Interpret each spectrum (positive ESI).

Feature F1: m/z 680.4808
80.0666=4 87.0461=4 104.1111=5 125.0026=4 183.1503=5 184.0737=100(C5H15NO4P+)
185.0739=12 262.9457=3 284.3070=4 300.2855=4 383.1475=4 401.0211=4
434.2760=3 439.2044=11(C26H32O4P+) 440.2048=7 495.2678=28(C30H40O4P+ loss of C12H27N) 496.2692=18 551.3261=28(C34H48O4P+ loss of C8H19N)
552.2346=4 552.3306=15 553.3295=4 564.7811=3 607.3271=4 607.3915=22(C38H56O4P+ loss of C4H11N)
608.3961=13(C38H57O4P+•) 609.4015=4 663.4465=9 664.4518=6
Call: Composition C42H67NO4P+; not identified further. RT = 6.8 min

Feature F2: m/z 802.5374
86.0952=3 125.0011=6 135.1209=2 146.9821=29(C2H5NaO4P+) 164.9940=5 184.0734=100
313.2800=4 441.2370=3 487.2282=2 597.4860=4 599.4992=4 601.5165=4
617.4540=2 617.5060=2 619.4707=12 620.4739=6 621.4825=11 622.4959=4
623.4950=5 743.4564=3 744.4690=6 745.4749=6(C41H71NaO8P+ loss of C3H7N) 746.4842=3 747.4880=4
802.5417=6
Call: Composition C44H78NNaO8P+; not identified further. RT = 6.1 min

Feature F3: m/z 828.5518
83.0338=7 86.0966=17(C5H12N+) 91.0536=7(C7H7+) 133.0893=7 146.9807=100(C2H5NaO4P+) 147.9844=8
164.9937=13 184.0728=63 305.9810=8 418.1607=7 441.2303=8 463.2751=7
469.3633=11 470.3635=7(C30H48NO3+) 478.3279=9 623.5066=36 624.5084=9 625.5063=7
645.3793=7 645.4824=93 646.4882=52 647.4901=24 649.5101=13 769.4735=78(C43H71NaO8P+ loss of C3H9N)
770.4739=44(C42H70NNaO8P+ loss of C4H10) 771.4902=13(C43H73NaO8P+ loss of C3H7N) 783.5646=7 828.5489=61(precursor)
Call: Composition C46H80NNaO8P+; not identified further. RT = 6.1 min

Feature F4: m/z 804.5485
86.0980=6 146.9818=32 164.9917=4 171.1178=3 181.0247=3 184.0738=100(C5H15NO4P+)
185.0770=13 313.2740=2 372.0916=3 490.2409=2 597.4715=2 599.5045=4(C39H67O4+)
601.5176=3 619.4722=7 620.4728=7 621.4829=19(C34H70O7P+ loss of C12H9NO) 622.4832=7(C40H64NO4+ loss of C6H15O4P) 623.4973=11
624.5017=2 625.5168=8 743.4531=4 744.4689=3 745.4739=9 746.4743=5(C42H69NO8P+ loss of C4H10)
747.4868=6 749.5038=4 802.5299=3 804.5467=10(precursor)
Call: Lipid PC 38:7 (C46H78NO8P, [M+H]+); chains and positions are not fixed. RT = 6.4 min

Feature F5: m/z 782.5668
86.0967=3 146.9821=47(C2H5NaO4P+) 164.9924=4(C2H7NaO5P+) 184.0740=100 185.0761=4 239.2372=2
467.2540=2 577.5171=13 578.5200=4 599.4995=22 600.5031=10 601.5091=3
723.4919=16(C39H73NaO8P+ loss of C3H9N) 724.4949=8 725.4996=2 782.5670=21(precursor)
Call: Composition C42H82NNaO8P+; not identified further. RT = 6.1 min

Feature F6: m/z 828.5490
86.0969=5(C5H12N+) 95.0856=3 105.0703=3 119.0869=3 131.0831=4 133.1023=3
146.9812=65(C2H5NaO4P+) 147.9850=3 164.9907=7 184.0738=18 304.0902=4(C10H20NNaO6P+) 305.9795=4
325.2260=3 441.2358=6 513.2375=12(C27H39NaO6P+) 550.3331=4 623.5020=21 624.5042=10
625.5110=4 645.4839=100 646.3961=4 646.4863=52 647.4932=15 649.5153=3
769.4760=73(C43H71NaO8P+ loss of C3H9N) 770.4798=29 771.4850=6 828.5479=71(precursor)
Call: Composition C46H80NNaO8P+; not identified further. RT = 5.6 min

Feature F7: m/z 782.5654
86.0980=6 117.0929=2 123.1154=2 133.0847=2 146.9822=60(C2H5NaO4P+) 147.9804=2
164.9920=7(C2H7NaO5P+) 175.1371=2 184.0732=100 185.0777=6 186.0816=3 240.2460=2
247.2417=3 265.2504=5(C16H34NaO+) 441.2247=2 467.2529=2 577.5174=18 578.5225=9
597.4861=3 599.4995=29 600.5022=15 601.4976=2 723.4912=35(C39H73NaO8P+ loss of C3H9N) 724.4949=9
725.4504=2 725.5065=4(C39H75NaO8P+ loss of C3H7N) 780.5653=3 782.5660=30(precursor)
Call: Composition C42H82NNaO8P+; not identified further. RT = 7.2 min

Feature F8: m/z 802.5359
86.0954=8(C5H12N+) 95.0838=3 121.1046=3 124.9978=2 146.9822=59(C2H5NaO4P+) 147.9849=3
164.9932=4 184.0734=100 185.0754=4 313.2722=6(C19H37O3+) 415.2263=2 441.2337=3
487.2248=2 597.4874=6 598.4864=3 599.5031=7 601.5129=5 619.4680=22
620.4720=10 621.4818=25 622.4841=11 623.4984=14 743.4637=19(C41H69NaO8P+ loss of C3H9N) 744.4620=6
745.4760=17(C41H71NaO8P+ loss of C3H7N) 746.4839=7 747.4924=9 802.5361=12(precursor)
Call: Composition C44H78NNaO8P+; not identified further. Class: Glycerophospholipids. RT = 6.2 min

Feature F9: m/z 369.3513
81.0704=19(C6H9+) 91.0534=20(C7H7+) 93.0706=14(C7H9+) 95.0856=39(C7H11+) 105.0695=25(C8H9+) 107.0858=20(C8H11+)
109.1014=45(C8H13+) 119.0854=41(C9H11+) 121.1007=23(C9H13+) 133.1012=43(C10H13+) 135.1158=48(C10H15+) 145.1025=17
147.1161=100(C11H15+) 148.1199=12 149.1304=22 159.1150=19 161.1319=75(C12H17+) 175.1505=28
187.1480=15(C14H19+ loss of C13H26) 189.1625=14(C14H21+ loss of C13H24) 193.1927=13 201.1663=22 215.1796=37(C16H23+ loss of C11H22) 229.1955=13(C17H25+ loss of C10H20)
243.2074=23 257.2281=13 259.2439=30 369.3499=24(precursor)
Call: Composition C27H45+; not identified further. RT = 6.8 min

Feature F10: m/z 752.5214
86.0993=5 91.0542=2 95.0865=2 104.0928=2 125.0000=5(C2H6O4P+) 126.0260=3
127.0214=3 146.9822=19 162.1359=3 171.1036=2 184.0733=100(C5H15NO4P+) 185.0771=14
186.0779=6 269.2311=3 279.2759=3 355.2623=3 462.2686=3 480.2756=6
496.3384=2 518.3516=3 547.4663=5 569.4528=7 570.4448=5 572.5307=2
573.4857=2 693.4474=3 749.5941=4 752.5161=4(precursor)
Call: Lipid PC 34:5 (C42H74NO8P, [M+H]+); chains and positions are not fixed. RT = 5.9 min

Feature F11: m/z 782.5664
86.0960=5(C5H12N+) 146.9821=77(C2H5NaO4P+) 164.9926=7(C2H7NaO5P+) 184.0738=100 185.0772=4 265.2519=3
467.2542=3 577.5181=18 578.5215=7 599.5003=28 600.5040=13 601.5046=3
723.4925=20(C39H73NaO8P+ loss of C3H9N) 724.4943=10 725.4991=3 780.5494=2 782.5643=26(precursor)
Call: Composition C42H82NNaO8P+; not identified further. RT = 6.1 min

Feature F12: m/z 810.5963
81.0694=3 86.0974=3 98.9842=3 146.9822=25 184.0736=100(C5H15NO4P+) 185.0800=9(C9H13O4+)
186.0749=3 253.1478=3 263.2429=3 273.1533=3 314.2677=3 381.8004=3
467.2622=3 478.3152=3 486.2836=3 602.5325=3 603.5365=6(C39H71O4+) 604.5231=3
625.5149=10 626.5184=6 627.5260=7 628.5394=3 749.5032=6 750.5034=4
755.5047=3 807.6478=3 808.5811=16 810.5959=5(precursor)
Call: Likely formula C46H84NO8P ([M+H]+, ion C46H85NO8P+). Class: Glycerophospholipids. RT = 6.9 min

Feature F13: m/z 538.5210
81.0695=4(C6H9+) 93.0720=4 95.0847=5(C7H11+) 107.0865=5 131.0867=4 164.1505=5
171.9853=5 198.1377=4 224.2272=3 236.1960=7 236.2332=12 250.2288=4
252.2684=17(C17H34N+) 256.2668=4 264.2681=100(C18H34N+) 265.2003=4 265.2716=34 266.2765=3
271.1353=5 272.2656=4 282.2790=33(C18H36NO+) 283.2850=4 284.2602=4 284.2910=6
301.2906=5 365.1837=4 410.2014=4 497.2746=5
Call: Head-group and chain ions give ceramide: Cer 18:1;O2/16:0, C34H67NO3, [M+H]+. Double-bond positions are not determined. RT = 7.2 min

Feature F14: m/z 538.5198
79.0453=2 93.0673=3 109.0989=3 155.1460=2 224.2368=3 236.2369=9(C16H30N+)
238.2409=3 252.2688=12(C17H34N+) 253.2718=3 256.2648=4 264.2681=100(C18H34N+) 265.2721=24
266.2737=3 281.2948=5 282.2787=43(C18H36NO+) 283.2814=10 299.3050=4 300.2944=4
Call: [M+H]+ of Cer 18:1;O2/16:0, C34H67NO3 (rule-based lipid annotation). Double-bond positions are not determined. RT = 7.4 min

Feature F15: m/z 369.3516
95.0850=38(C7H11+) 105.0694=100(C8H9+) 107.0860=37(C8H11+) 109.1006=66(C8H13+) 110.1038=17 119.0856=56(C9H11+)
121.1004=29(C9H13+) 123.1169=19(C9H15+) 131.0818=17 133.1008=56(C10H13+) 135.1191=52 145.1034=28
147.1173=64(C11H15+) 149.1319=31(C11H17+) 159.1180=22 161.1344=51 162.1382=31 163.1460=23
173.1340=18 175.1489=49 176.1544=20 187.1485=30(C14H19+ loss of C13H26) 201.1649=17 215.1817=27
233.2283=23 243.2117=16 259.2416=24(C19H31+ loss of C8H14) 369.3482=36(precursor)
Call: Composition C27H45+; not identified further. RT = 6.2 min

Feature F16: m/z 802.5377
83.0846=3 86.0949=3 92.0584=3 95.0904=3 114.0587=3 125.0015=6
146.9821=33 147.9863=5 161.1308=3 162.1384=3 164.9894=6 184.0735=100(C5H15NO4P+)
185.0780=9 239.2355=3 441.2479=3 524.4767=3 599.5071=7 619.4658=20
620.4764=15 621.4806=15 622.4894=13 623.4971=7 743.4268=6 743.4623=11(C43H68O8P+ loss of C3H9N)
744.4695=5 745.4788=11(C43H70O8P+ loss of C3H7N) 746.4670=4 802.5339=9(precursor)
Call: Lipid PC 38:8 (C46H76NO8P, [M+H]+); chains and positions are not fixed. RT = 6.3 min

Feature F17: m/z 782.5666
86.0934=4 121.0992=2 146.9821=52(C2H5NaO4P+) 147.9860=2 164.9948=5 184.0734=100
185.0763=7 247.2459=2 441.2375=2 467.2516=4(C23H41NaO6P+) 577.5183=15 578.5233=5
597.4839=3 599.4995=26 600.5055=13(C33H72NNaO4P+ loss of C9H10O4) 601.4992=3 721.4857=3 723.4908=16(C39H73NaO8P+ loss of C3H9N)
724.4902=9(C38H72NNaO8P+ loss of C4H10) 725.5007=3 780.5449=4 782.5634=26(precursor)
Call: Composition C42H82NNaO8P+; not identified further. RT = 7.2 min

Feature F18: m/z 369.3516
91.0543=27(C7H7+) 93.0690=15(C7H9+) 95.0843=31 105.0698=30(C8H9+) 107.0832=32 109.0997=30
119.0858=33(C9H11+) 121.1016=17(C9H13+) 123.1172=27(C9H15+) 131.0878=10 133.1010=20(C10H13+) 135.1173=57(C10H15+)
137.1314=11(C10H17+) 145.1000=13(C11H13+) 147.1175=100(C11H15+) 149.1310=18 159.1167=39(C12H15+) 161.1331=55(C12H17+)
175.1464=37 187.1471=14(C14H19+ loss of C13H26) 189.1665=16 201.1657=14 215.1792=21(C16H23+ loss of C11H22) 243.2103=18(C18H27+ loss of C9H18)
257.2262=13(C19H29+ loss of C8H16) 259.2422=12(C19H31+ loss of C8H14) 313.2832=11 369.3502=25(precursor)
Call: Composition C27H45+; not identified further. RT = 6.7 min

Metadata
Source: Mus musculus
Instrument: impact
Study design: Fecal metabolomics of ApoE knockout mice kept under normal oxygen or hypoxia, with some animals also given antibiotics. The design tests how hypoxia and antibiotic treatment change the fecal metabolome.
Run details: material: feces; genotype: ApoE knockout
Dataset: ApoE-Knockout Mice Hypoxia Antibiotics
Repository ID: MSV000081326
